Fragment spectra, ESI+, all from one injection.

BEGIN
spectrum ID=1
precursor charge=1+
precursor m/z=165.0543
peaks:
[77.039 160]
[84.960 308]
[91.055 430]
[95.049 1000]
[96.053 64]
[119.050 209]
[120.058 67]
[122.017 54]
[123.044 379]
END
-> Composition C9H9O3+; not identified further. Confidence 1.00. Retention time: 0.5 min.

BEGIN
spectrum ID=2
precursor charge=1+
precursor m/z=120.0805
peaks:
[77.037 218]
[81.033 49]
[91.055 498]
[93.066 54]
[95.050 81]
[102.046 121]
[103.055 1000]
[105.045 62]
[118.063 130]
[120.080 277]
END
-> Composition C8H10N+; not identified further. Confidence 1.00. Retention time: 1.2 min.

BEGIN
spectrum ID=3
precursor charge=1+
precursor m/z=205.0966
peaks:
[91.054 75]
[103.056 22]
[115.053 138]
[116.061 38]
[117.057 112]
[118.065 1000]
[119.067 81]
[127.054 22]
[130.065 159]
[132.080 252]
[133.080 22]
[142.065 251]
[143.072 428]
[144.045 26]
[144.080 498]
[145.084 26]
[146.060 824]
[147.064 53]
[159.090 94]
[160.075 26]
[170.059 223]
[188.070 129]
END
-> Putatively Tryptophan (C11H12N2O2, [M+H]+): C(N)(Cc1c[nH]c2ccccc12)C(=O)O. Belongs to Organoheterocyclic compounds > Indoles and derivatives. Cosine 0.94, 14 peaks. Retention time: 2.7 min.

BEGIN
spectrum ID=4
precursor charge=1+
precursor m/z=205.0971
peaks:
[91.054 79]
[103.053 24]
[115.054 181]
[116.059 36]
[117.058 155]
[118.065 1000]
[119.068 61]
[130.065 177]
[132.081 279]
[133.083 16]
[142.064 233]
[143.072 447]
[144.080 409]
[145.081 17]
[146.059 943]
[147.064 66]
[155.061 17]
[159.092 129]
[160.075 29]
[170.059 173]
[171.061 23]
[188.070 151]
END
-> Putatively Tryptophan (C11H12N2O2, [M+H]+): O=C(O)C(N)Cc1c[nH]c2ccccc12 Isomers are not excluded. Compound class: Organoheterocyclic compounds > Indoles and derivatives. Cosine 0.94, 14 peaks. Retention time: 2.7 min.

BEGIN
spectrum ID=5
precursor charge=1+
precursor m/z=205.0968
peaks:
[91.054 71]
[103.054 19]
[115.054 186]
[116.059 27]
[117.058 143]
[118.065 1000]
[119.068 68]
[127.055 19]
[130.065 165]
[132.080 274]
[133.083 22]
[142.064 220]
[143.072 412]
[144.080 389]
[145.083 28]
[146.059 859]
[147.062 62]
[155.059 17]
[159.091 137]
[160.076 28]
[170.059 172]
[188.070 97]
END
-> Neutral formula C11H12N2O2 ([M+H]+); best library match Tryptophan, SMILES NC(Cc1c[nH]c2ccccc12)C(=O)O. Belongs to Organoheterocyclic compounds / Indoles and derivatives. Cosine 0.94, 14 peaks. Retention time: 2.8 min.

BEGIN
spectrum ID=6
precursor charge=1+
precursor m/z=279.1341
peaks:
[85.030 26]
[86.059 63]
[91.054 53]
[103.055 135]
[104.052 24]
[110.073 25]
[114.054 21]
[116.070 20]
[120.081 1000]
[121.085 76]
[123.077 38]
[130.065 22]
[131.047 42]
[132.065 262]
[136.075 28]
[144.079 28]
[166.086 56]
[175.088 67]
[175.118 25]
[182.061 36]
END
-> Likely formula C14H18N2O4 ([M+H]+, ion C14H19N2O4+). Likely class: Carboxylic acids and derivatives. Confidence 0.97. Retention time: 2.9 min.
Structure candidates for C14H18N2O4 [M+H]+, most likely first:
  0.30 NC(Cc1ccccc1)C(=O)N1CC(O)CC1C(=O)O
  0.04 NC(Cc1ccccc1)C(=O)OC1CNC(C(=O)O)C1
  0.03 CC(=O)CC(N)C(=O)NC(Cc1ccccc1)C(=O)O (in silico)
  0.63 something else

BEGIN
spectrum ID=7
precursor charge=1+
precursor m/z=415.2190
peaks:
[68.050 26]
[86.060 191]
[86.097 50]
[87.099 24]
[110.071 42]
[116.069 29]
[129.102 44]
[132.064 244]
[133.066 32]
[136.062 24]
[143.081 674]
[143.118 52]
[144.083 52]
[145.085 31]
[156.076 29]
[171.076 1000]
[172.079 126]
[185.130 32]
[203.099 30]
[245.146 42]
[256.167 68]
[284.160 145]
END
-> Likely formula C18H30N4O7 ([M+H]+, ion C18H31N4O7+). Likely class: Carboxylic acids and derivatives. Confidence 0.98. Retention time: 3.1 min.
Structure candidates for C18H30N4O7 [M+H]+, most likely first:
  0.07 CC(C)CC(NC(=O)CNC(=O)C1CC(O)CN1)C(=O)N1CC(O)CC1C(=O)O (in silico)
  0.03 CC(=O)NC(C)C(=O)NCC(=O)NC(CC(C)C)C(=O)N1CC(O)CC1C(=O)O (in silico)
  0.90 something else

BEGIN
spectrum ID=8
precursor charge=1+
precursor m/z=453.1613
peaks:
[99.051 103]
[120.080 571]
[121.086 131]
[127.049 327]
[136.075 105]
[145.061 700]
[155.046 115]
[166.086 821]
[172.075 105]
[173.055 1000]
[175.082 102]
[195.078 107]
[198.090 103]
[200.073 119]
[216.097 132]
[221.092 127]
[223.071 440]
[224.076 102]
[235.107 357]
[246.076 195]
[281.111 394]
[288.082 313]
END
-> Likely formula C19H24N4O9 ([M+H]+, ion C19H25N4O9+). Confidence 0.93. Retention time: 3.1 min.
Structure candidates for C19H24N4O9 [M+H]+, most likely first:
  0.07 NCC(=O)NC(CC(=O)O)C(=O)NC(CC(=O)O)C(=O)NC(Cc1ccccc1)C(=O)O (in silico)
  0.04 NC(CC(=O)O)C(=O)NCC(=O)NC(CC(=O)O)C(=O)NC(Cc1ccccc1)C(=O)O (in silico)
  0.89 something else

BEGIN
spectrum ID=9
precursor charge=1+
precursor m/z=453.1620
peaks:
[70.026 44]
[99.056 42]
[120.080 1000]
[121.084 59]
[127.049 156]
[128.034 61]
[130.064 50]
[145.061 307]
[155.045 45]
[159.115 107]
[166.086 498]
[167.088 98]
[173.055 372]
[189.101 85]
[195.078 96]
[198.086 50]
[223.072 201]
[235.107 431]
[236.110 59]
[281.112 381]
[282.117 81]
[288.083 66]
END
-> Likely formula C19H24N4O9 ([M+H]+, ion C19H25N4O9+). Likely class: Polypeptides. Confidence 0.96. Retention time: 3.2 min.
Structure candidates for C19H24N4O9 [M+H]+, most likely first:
  0.13 NC(CC(=O)O)C(=O)NCC(=O)NC(CC(=O)O)C(=O)NC(Cc1ccccc1)C(=O)O (in silico)
  0.03 NC(CC(=O)O)C(=O)NCC(=O)NC(CC(=O)NC(Cc1ccccc1)C(=O)O)C(=O)O (in silico)
  0.84 something else

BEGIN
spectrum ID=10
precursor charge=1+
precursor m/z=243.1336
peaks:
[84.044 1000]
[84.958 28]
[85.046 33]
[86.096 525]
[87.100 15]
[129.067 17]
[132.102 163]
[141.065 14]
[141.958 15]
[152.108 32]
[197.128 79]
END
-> Composition C11H19N2O4+; not identified further. Likely class: Carboxylic acids and derivatives. Confidence 1.00. Retention time: 3.5 min.

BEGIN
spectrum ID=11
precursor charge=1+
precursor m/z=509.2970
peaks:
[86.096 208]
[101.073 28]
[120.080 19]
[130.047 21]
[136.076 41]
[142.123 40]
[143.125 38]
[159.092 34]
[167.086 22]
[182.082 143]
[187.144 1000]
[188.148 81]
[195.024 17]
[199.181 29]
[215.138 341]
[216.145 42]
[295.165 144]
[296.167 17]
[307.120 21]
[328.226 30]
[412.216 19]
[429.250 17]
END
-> Likely formula C25H40N4O7 ([M+H]+, ion C25H41N4O7+). Likely class: Polypeptides. Confidence 0.97. Retention time: 3.7 min.
Structure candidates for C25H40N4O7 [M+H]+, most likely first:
  0.07 CCC(C)C(NC(=O)C(N)C(C)O)C(=O)NC(CC(C)C)C(=O)NC(Cc1ccc(O)cc1)C(=O)O (in silico)
  0.04 CC(C)CC(NC(=O)C(CC(C)C)NC(=O)C(N)C(C)O)C(=O)NC(Cc1ccc(O)cc1)C(=O)O (in silico)
  0.89 something else

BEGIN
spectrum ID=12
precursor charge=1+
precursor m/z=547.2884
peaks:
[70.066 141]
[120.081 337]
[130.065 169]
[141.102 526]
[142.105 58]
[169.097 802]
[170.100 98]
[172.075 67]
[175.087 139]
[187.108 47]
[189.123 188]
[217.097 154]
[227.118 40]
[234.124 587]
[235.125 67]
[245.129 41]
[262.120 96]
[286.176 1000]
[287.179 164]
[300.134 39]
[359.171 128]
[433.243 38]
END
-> Likely formula C26H38N6O7 ([M+H]+, ion C26H39N6O7+). Likely class: Polypeptides. Confidence 0.99. Retention time: 3.8 min.
Structure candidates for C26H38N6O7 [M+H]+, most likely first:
  0.23 CC(NC(=O)C1CCCN1C(=O)C(Cc1ccccc1)NC(=O)C(N)CC(N)=O)C(=O)NC(C(=O)O)C(C)C (in silico)
  0.77 something else

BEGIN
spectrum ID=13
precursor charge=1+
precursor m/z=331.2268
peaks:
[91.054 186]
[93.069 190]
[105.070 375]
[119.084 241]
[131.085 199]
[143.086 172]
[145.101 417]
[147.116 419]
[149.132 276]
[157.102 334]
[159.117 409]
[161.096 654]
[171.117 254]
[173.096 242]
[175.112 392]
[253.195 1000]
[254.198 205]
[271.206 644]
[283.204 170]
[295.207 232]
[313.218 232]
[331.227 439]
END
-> Composition C21H31O3+; not identified further. Confidence 1.00. Retention time: 4.2 min.

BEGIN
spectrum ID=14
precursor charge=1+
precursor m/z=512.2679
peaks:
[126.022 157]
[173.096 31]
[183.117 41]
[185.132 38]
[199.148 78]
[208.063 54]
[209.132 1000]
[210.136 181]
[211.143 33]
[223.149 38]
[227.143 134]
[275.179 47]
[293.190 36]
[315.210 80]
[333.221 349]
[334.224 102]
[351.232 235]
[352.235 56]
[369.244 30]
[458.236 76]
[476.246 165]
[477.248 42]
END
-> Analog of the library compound (CC(CCC(=O)NCCS(=O)(=O)O)C1CCC2C3C(O)CC4CC(=O)CCC4(C)C3CC(O)C12C); mass difference -2.0157, -H2. That gives C26H41NO7S ([M+H]+). Treat the relationship as a lead only. Retention time: 4.4 min.

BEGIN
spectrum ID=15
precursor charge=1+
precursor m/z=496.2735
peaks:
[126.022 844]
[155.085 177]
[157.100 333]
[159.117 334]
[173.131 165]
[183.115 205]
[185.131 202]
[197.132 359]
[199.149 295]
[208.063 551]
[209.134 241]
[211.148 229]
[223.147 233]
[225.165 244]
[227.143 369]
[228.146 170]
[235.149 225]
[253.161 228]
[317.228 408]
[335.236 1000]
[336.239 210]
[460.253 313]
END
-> Composition C26H42NO6S+; not identified further. Likely class: Steroids and steroid derivatives. Confidence 1.00. Retention time: 4.4 min.

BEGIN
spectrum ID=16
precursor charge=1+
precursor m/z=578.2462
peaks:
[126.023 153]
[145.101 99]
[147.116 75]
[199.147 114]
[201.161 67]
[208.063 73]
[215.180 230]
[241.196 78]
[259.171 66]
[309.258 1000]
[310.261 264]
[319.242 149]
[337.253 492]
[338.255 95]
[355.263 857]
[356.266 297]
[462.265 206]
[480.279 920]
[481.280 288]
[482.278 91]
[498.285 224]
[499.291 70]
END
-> Likely formula C26H43NO9S2 ([M+H]+, ion C26H44NO9S2+). Likely class: Steroids and steroid derivatives. Confidence 0.91. Retention time: 4.6 min.
Structure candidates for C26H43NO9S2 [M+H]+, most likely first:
  0.15 CC(CCC(=O)NCCS(=O)(=O)O)C1CCC2C3CCC4CC(OS(=O)(=O)O)CCC4(C)C3CC(=O)C12C (in silico)
  0.85 something else

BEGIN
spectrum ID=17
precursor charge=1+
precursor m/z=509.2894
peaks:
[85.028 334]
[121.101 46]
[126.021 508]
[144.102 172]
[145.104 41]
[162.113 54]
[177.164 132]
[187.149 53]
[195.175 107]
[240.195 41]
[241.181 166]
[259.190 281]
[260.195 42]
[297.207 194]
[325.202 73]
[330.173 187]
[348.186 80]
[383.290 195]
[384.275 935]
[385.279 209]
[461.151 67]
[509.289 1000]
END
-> Likely formula C23H44N2O8S ([M+H]+, ion C23H45N2O8S+). Likely class: Fatty Acyls. Confidence 0.95. Retention time: 4.6 min.
Structure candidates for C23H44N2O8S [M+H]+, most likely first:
  0.22 C[N+](C)(C)CC(CC(=O)[O-])OC(=O)CCCCCCCCCCCCC(=O)NCCS(=O)(=O)O (in silico)
  0.78 something else

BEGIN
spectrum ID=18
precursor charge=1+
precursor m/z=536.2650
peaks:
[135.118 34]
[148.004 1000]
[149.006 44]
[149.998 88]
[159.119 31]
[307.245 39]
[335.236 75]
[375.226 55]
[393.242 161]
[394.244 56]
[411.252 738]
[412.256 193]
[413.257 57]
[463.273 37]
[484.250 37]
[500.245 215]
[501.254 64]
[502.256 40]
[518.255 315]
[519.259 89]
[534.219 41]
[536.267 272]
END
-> Level 3: C26H43NO7S | [M+Na]+ | CC(CCC(=O)NCCS(=O)(=O)O)C1CCC2C3C(O)CC4CC(=O)CCC4(C)C3CC(O)C12C or isomer. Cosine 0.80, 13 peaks. Retention time: 4.6 min.

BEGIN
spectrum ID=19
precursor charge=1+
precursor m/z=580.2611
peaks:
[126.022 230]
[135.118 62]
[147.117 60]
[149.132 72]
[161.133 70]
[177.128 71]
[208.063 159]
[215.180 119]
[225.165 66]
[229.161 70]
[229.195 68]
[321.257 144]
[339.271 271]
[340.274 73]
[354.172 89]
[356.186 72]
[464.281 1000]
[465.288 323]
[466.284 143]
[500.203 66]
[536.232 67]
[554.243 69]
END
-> [M+H]+ of C26H45NO9S2; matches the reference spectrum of C12CCC(C(C)CCC(=O)NCCS(=O)(=O)O)C1(C)C(O)CC1C2CCC2CC(OS(=O)(=O)O)CCC21C. The isomer CC(CCC(=O)NCCS(=O)(=O)O)C1CCC2C3C(O)CC4CC(OS(=O)(=O)O)CCC4(C)C3CCC12C fits about as well. Retention time: 4.8 min.

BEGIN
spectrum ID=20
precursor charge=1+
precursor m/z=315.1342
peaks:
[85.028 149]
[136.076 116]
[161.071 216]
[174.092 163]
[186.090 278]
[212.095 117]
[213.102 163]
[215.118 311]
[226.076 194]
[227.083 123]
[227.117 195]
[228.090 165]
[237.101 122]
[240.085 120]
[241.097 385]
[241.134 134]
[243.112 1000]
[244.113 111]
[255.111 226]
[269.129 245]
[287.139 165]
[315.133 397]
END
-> Composition C17H19N2O4+; not identified further. Confidence 0.96. Retention time: 4.8 min.

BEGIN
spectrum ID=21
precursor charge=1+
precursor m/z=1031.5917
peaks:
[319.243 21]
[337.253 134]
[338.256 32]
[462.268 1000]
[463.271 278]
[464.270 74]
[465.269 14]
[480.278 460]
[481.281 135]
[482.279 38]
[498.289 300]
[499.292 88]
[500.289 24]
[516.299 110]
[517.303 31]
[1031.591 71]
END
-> Composition C52H91N2O14S2+; not identified further. Likely class: Steroids and steroid derivatives. Confidence 1.00. Retention time: 4.9 min.

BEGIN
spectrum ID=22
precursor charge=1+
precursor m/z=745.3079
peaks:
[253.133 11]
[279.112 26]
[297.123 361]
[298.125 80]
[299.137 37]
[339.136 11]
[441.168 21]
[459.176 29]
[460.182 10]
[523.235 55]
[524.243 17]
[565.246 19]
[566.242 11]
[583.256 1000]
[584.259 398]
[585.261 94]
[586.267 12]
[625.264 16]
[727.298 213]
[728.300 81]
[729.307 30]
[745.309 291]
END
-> Likely formula C39H44N4O11 ([M+H]+, ion C39H45N4O11+). Likely class: Tetrapyrroles and derivatives. Confidence 0.92. Retention time: 5.2 min.

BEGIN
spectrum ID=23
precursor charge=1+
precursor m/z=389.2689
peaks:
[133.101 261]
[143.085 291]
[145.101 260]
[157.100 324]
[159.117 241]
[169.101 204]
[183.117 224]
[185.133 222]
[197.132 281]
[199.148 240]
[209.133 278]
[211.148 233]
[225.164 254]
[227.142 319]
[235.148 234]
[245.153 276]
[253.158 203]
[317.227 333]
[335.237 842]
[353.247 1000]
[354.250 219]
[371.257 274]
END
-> Composition C24H37O4+; not identified further. Likely class: Steroids and steroid derivatives. Confidence 1.00. Retention time: 5.3 min.

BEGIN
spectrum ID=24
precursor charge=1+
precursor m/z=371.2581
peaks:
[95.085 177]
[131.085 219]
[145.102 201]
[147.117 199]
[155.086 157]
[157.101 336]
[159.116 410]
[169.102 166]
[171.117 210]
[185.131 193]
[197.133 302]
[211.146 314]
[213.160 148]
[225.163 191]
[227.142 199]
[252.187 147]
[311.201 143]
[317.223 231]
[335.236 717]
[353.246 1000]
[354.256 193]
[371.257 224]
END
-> Composition C24H35O3+; not identified further. Likely class: Steroids and steroid derivatives. Possibly formed in the source. Confidence 1.00. Retention time: 5.3 min.

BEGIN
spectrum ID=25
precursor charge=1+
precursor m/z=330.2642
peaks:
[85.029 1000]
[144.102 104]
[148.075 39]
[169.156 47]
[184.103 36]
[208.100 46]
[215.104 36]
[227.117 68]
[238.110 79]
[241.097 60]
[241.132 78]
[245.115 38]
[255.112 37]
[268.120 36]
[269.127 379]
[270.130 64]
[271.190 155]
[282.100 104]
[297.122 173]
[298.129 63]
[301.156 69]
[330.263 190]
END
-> Lipid: CAR 11:0 (C18H35NO4, [M+H]+). Branching and the place of the chain on the backbone are not determined. Retention time: 5.5 min.

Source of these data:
Organism or sample type: Acinonyx jubatus
MS platform: maXis
Preparation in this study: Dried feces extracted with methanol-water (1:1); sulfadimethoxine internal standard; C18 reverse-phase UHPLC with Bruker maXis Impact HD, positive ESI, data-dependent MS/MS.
Sample metadata: method: C18 positive ESI maXis; time: Day 7; material: feces; treatment: diet change to new meat diet; health: healthy
Title: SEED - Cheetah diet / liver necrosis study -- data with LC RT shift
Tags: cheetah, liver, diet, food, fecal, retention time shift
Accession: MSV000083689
